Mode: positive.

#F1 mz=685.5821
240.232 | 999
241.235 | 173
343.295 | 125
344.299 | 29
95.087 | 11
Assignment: Peaks explained: 343.295 C19H39N2O3+, 240.232 C15H30NO+. Ion formula C38H77N4O6+; adduct and structure open. Estimated probability 0.97. Eluted at 4.3 min.
Structure candidates for C19H38N2O3 [2M+H]+, most likely first: Lauramidopropyl betaine, CCCCCCCCCCCC(=O)NCCC[N+](C)(C)CC(=O)[O-] 30%; other 70%

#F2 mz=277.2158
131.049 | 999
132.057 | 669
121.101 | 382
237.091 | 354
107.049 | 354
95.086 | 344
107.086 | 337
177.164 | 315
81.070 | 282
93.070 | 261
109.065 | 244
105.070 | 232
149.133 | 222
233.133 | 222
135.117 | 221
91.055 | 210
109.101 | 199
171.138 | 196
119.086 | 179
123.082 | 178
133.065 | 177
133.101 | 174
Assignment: Peaks explained: 131.049 C9H7O+, 121.101 C9H13+. Ion formula C18H29O2+; adduct and structure open. Estimated probability 1.00. Eluted at 4.3 min.

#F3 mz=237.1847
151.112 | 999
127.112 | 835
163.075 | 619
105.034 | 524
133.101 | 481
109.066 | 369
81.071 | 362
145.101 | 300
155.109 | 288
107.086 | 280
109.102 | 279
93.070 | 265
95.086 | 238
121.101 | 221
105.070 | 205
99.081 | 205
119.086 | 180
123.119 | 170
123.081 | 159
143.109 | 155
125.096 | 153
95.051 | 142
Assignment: Fragment formulas: 151.112 C10H15O+, 127.112 C8H15O+, 105.034 C7H5O+. Likely formula C15H24O2 ([M+H]+, ion C15H25O2+). Estimated probability 0.90. Eluted at 4.3 min.

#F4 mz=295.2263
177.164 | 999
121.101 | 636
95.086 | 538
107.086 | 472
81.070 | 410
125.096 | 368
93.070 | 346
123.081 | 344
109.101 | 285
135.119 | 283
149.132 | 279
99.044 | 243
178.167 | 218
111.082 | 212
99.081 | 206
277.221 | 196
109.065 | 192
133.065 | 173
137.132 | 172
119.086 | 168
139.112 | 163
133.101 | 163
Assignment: Main product ions: 177.164 C13H21+, 121.101 C9H13+. Likely formula C18H30O3 ([M+H]+, ion C18H31O3+). Estimated probability 0.94. Eluted at 4.5 min.

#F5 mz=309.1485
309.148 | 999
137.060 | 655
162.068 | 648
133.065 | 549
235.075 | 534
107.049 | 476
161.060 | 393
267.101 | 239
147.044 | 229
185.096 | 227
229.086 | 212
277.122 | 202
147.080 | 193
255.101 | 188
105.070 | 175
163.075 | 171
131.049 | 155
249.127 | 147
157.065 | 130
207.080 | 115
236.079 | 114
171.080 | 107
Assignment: Fragments: 267.101 C17H15O3+, 235.075 C16H11O2+, 161.060 C10H9O2+, 137.060 C8H9O2+, 133.065 C9H9O+, 107.049 C7H7O+. Ion formula C20H21O3+; adduct and structure open. Estimated probability 0.98. Eluted at 4.5 min.

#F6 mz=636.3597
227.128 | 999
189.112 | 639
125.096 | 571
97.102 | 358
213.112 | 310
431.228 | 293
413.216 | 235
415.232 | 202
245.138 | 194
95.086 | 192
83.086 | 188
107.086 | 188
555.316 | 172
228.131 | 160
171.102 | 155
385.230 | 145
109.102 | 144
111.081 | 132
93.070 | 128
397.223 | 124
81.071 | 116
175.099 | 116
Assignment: Main product ions: 227.128 C12H19O4+, 189.112 C9H17O4+, 97.102 C7H13+. Likely formula C30H50O13 ([M+NH4]+, ion C30H54NO13+). Estimated probability 0.97. Eluted at 4.6 min.

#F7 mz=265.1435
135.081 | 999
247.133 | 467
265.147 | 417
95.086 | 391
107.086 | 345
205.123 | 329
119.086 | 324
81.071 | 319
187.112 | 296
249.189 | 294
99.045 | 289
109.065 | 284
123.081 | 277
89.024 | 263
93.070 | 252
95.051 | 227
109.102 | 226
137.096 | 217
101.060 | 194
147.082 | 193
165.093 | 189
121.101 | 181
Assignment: Fragments: 247.133 C15H19O3+, 205.123 C13H17O2+, 119.086 C9H11+, 107.086 C8H11+, 95.086 C7H11+, 81.071 C6H9+. Ion formula C15H21O4+; adduct and structure open. Estimated probability 1.00. Eluted at 4.6 min.

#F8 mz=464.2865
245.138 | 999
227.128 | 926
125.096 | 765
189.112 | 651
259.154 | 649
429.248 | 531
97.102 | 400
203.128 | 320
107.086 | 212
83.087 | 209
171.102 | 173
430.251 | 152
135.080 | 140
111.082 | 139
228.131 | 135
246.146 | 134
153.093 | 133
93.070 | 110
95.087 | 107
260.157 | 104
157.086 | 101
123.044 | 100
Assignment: Peaks explained: 429.248 C22H37O8+, 259.154 C13H23O5+, 245.138 C12H21O5+, 227.128 C12H19O4+, 189.112 C9H17O4+, 97.102 C7H13+. Likely formula C22H38O9 ([M+NH4]+, ion C22H42NO9+). Estimated probability 0.97. Eluted at 4.6 min.
Structure candidates for C22H38O9 [M+NH4]+, most likely first: COC(=O)CCCCCCCC(=O)OCC(O)COC(=O)CCCCCCCC(=O)O (in silico) 5%; COC(=O)CCCCCCCC(=O)OC(CO)COC(=O)CCCCCCCC(=O)O (in silico) 4%; COC(=O)CCCCCCCC(=O)OCC(CO)OC(=O)CCCCCCCC(=O)O (in silico) 4%; other 87%

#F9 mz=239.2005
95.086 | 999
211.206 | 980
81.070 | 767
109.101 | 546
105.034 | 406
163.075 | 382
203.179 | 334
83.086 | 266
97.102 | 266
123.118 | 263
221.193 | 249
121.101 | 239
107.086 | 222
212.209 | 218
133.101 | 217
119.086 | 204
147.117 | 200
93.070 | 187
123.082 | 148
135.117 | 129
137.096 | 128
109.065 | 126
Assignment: Fragments: 211.206 C14H27O+, 203.179 C15H23+, 109.101 C8H13+, 95.086 C7H11+, 83.086 C6H11+, 81.070 C6H9+. Ion formula C15H27O2+; adduct and structure open. Estimated probability 1.00. Eluted at 4.6 min.

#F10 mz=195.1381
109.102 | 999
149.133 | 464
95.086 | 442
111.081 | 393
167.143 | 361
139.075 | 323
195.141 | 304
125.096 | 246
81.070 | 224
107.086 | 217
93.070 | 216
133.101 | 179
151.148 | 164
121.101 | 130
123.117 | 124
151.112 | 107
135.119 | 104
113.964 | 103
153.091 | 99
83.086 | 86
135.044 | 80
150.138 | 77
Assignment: Main product ions: 149.133 C11H17+, 109.102 C8H13+, 95.086 C7H11+. Likely formula C12H18O2 ([M+H]+, ion C12H19O2+). Estimated probability 0.88. Eluted at 4.7 min.

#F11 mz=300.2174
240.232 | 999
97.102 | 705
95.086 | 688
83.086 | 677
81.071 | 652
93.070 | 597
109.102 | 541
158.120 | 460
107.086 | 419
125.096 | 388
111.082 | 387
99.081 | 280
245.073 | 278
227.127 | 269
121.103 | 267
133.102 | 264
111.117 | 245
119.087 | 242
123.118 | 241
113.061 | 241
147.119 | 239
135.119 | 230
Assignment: Assigned ions: 97.102 C7H13+, 95.086 C7H11+. Ion formula C16H30NO4+; adduct and structure open. Estimated probability 0.97. Eluted at 4.7 min.

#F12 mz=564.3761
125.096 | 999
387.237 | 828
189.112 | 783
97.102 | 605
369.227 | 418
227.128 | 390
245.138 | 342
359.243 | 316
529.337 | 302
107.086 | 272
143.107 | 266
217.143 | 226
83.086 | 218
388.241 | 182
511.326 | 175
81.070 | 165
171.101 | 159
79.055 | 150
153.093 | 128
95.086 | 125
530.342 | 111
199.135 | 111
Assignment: Fragment formulas: 387.237 C20H35O7+, 189.112 C9H17O4+. Likely formula C28H50O10 ([M+NH4]+, ion C28H54NO10+). Estimated probability 0.96. Eluted at 4.7 min.

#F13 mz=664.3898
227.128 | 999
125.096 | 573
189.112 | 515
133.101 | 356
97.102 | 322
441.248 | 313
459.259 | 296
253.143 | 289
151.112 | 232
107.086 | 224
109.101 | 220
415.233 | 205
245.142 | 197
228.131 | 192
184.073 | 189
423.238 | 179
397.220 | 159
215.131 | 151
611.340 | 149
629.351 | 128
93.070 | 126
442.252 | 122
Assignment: Main product ions: 227.128 C12H19O4+, 189.112 C9H17O4+, 133.101 C10H13+. Likely formula C32H54O13 ([M+NH4]+, ion C32H58NO13+). Estimated probability 0.99. Eluted at 4.8 min.

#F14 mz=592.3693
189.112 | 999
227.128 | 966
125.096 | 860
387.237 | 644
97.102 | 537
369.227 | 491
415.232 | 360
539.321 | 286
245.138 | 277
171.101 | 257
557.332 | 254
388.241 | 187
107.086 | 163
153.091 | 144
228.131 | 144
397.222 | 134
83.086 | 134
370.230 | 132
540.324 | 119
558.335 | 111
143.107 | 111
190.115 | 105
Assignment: Fragment formulas: 387.237 C20H35O7+, 227.128 C12H19O4+, 189.112 C9H17O4+. Likely formula C29H50O11 ([M+NH4]+, ion C29H54NO11+). Estimated probability 1.00. Eluted at 4.8 min.

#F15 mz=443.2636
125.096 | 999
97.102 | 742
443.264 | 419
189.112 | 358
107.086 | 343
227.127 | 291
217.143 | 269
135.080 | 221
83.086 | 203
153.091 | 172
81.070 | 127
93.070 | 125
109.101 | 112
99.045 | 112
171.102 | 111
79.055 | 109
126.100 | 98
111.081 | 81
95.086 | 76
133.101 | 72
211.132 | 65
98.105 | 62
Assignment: Fragment formulas: 189.112 C9H17O4+, 97.102 C7H13+. Ion formula C23H39O8+; adduct and structure open. Estimated probability 0.94. Eluted at 4.8 min.

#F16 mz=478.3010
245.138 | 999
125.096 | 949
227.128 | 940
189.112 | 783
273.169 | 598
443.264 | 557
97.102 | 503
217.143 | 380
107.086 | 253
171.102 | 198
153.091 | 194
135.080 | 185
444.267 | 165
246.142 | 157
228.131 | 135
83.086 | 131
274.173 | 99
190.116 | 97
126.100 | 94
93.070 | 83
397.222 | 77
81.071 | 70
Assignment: Likely formula C23H40O9 ([M+NH4]+, ion C23H44NO9+). Class: Glycerolipids. Estimated probability 0.98. Eluted at 4.8 min.
Structure candidates for C23H40O9 [M+NH4]+, most likely first: CCOC(=O)CCCCCCCC(=O)OCC(O)COC(=O)CCCCCCCC(=O)O (in silico) 8%; CCOC(=O)CCCCCCCC(=O)OCC(CO)OC(=O)CCCCCCCC(=O)O (in silico) 6%; CCOC(=O)CCCCCCCC(=O)OC(CO)COC(=O)CCCCCCCC(=O)O (in silico) 3%; other 83%

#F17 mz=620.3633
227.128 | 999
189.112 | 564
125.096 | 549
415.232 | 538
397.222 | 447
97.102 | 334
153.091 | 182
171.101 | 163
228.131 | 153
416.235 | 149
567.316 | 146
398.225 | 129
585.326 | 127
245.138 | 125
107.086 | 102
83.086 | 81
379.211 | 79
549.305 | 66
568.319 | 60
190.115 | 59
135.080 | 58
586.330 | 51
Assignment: Peaks explained: 415.232 C21H35O8+, 397.222 C21H33O7+, 227.128 C12H19O4+, 189.112 C9H17O4+, 153.091 C9H13O2+, 97.102 C7H13+. Best ion formula, uncertain: C30H54NO12+. Eluted at 4.9 min.

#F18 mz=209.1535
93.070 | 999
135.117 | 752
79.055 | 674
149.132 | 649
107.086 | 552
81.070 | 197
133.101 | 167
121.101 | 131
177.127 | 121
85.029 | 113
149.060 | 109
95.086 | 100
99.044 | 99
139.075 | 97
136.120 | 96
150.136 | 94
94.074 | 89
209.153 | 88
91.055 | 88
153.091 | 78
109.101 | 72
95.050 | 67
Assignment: Main product ions: 135.117 C10H15+, 93.070 C7H9+. Ion formula C13H21O2+; adduct and structure open. Estimated probability 1.00. Eluted at 4.9 min.

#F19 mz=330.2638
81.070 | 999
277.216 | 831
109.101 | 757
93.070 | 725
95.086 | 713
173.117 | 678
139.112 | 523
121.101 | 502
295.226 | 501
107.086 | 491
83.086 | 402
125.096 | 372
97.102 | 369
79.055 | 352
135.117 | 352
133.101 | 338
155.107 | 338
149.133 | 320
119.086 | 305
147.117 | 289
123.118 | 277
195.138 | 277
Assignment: Likely formula C18H32O4 ([M+NH4]+, ion C18H36NO4+). Estimated probability 0.96. Eluted at 4.9 min.

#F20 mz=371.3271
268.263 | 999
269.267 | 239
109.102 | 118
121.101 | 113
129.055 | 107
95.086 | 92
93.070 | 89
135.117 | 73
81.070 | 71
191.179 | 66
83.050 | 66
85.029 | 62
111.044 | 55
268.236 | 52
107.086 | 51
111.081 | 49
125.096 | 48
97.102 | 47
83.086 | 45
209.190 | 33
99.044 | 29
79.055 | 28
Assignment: Fragment formulas: 268.263 C17H34NO+, 129.055 C6H9O3+, 121.101 C9H13+, 109.102 C8H13+. Ion formula C21H43N2O3+; adduct and structure open. Estimated probability 1.00. Eluted at 5.0 min.

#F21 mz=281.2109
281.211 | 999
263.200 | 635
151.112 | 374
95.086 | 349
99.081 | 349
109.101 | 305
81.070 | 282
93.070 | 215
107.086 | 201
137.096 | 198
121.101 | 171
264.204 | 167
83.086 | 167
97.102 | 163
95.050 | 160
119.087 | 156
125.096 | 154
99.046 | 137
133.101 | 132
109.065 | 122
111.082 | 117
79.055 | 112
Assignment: Assigned ions: 263.200 C17H27O2+, 151.112 C10H15O+, 95.086 C7H11+. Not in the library, but it fragments like 8-[3-oxo-2-[(E)-pent-2-enyl]cyclopenten-1-yl]octanoic acid (CCC=CCC1=C(CCCCCCCC(=O)O)CCC1=O) offset by -12.0000 = -C. Likely C17H28O3, observed as [M+H]+. The link is tentative. Eluted at 5.0 min.

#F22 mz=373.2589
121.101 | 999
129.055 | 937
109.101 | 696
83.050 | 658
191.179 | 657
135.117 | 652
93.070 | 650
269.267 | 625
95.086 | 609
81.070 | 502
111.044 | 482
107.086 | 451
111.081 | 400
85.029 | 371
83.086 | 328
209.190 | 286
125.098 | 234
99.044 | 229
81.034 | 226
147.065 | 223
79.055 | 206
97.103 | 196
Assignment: Fragment formulas: 129.055 C6H9O3+, 121.101 C9H13+, 109.101 C8H13+. Likely formula C20H36O6 ([M+H]+, ion C20H37O6+). Estimated probability 0.82. Eluted at 5.0 min.
Structure candidates for C20H36O6 [M+H]+, most likely first: CCCCC=CCCCCCCCC(=O)OCC(O)C1OCC(O)C1O 13%; CCCCC=CCCCCCCCC(=O)OC(CO)C1OCC(O)C1O 7%; other 80%

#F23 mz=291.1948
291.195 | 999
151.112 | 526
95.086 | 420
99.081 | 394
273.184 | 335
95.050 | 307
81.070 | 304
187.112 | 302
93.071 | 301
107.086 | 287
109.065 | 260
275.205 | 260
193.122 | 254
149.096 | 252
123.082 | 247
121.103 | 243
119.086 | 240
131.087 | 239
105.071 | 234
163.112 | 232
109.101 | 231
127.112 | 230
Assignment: Fragments: 151.112 C10H15O+, 99.081 C6H11O+, 95.086 C7H11+. Ion formula C18H27O3+; adduct and structure open. Estimated probability 0.99. Eluted at 5.0 min.

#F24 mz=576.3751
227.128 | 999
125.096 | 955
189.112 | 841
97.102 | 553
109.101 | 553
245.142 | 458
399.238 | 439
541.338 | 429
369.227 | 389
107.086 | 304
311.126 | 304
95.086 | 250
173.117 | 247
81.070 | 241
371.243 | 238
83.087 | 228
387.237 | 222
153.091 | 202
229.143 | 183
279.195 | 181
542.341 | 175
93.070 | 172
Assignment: Fragment formulas: 227.128 C12H19O4+, 189.112 C9H17O4+, 109.101 C8H13+, 97.102 C7H13+. Ion formula C29H54NO10+; adduct and structure open. Estimated probability 0.96. Eluted at 5.0 min.

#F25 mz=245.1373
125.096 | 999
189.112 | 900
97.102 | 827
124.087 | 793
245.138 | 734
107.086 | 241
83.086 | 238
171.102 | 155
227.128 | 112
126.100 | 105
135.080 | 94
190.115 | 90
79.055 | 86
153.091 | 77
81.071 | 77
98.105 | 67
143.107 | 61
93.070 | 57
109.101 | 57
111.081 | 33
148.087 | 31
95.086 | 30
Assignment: Peaks explained: 189.112 C9H17O4+, 107.086 C8H11+, 97.102 C7H13+. Ion formula C12H21O5+; adduct and structure open. Estimated probability 0.99. Eluted at 5.0 min.

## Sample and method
Listed for the study as a whole: Homo sapiens, environmental samples
Mass spectrometer: Orbitrap (Q-Exactive)
Study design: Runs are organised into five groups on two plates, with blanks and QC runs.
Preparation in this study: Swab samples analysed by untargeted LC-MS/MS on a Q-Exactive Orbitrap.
This injection: material: swab
MassIVE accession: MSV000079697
